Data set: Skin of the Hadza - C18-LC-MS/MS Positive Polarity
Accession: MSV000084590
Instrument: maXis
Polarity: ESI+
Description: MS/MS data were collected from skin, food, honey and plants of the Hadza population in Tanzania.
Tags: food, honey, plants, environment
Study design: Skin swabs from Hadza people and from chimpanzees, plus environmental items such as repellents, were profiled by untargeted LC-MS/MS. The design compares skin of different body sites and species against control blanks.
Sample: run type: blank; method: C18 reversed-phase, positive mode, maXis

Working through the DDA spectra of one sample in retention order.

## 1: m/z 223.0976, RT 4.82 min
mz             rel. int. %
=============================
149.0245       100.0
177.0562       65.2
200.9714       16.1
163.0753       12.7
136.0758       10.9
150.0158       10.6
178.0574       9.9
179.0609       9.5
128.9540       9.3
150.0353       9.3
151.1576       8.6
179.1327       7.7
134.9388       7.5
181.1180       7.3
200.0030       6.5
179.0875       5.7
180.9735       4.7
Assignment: C12H15O4+; most likely C12H14O4 as [M+H]+. No structure assigned.
Annotated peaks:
149.0245 C8H5O3+
163.0753 C10H11O2+
177.0562 C10H9O3+
Chance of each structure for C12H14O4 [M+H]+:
43% Diethyl phthalate, CCOC(=O)c1ccccc1C(=O)OCC
57% not listed

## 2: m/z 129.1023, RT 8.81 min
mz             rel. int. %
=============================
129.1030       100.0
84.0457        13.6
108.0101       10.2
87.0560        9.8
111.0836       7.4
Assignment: C6H13N2O+; most likely C6H12N2O as [M+H]+. No structure assigned.
Annotated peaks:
84.0457 C4H6NO+
87.0560 C3H7N2O+
129.1030 C6H13N2O+ precursor
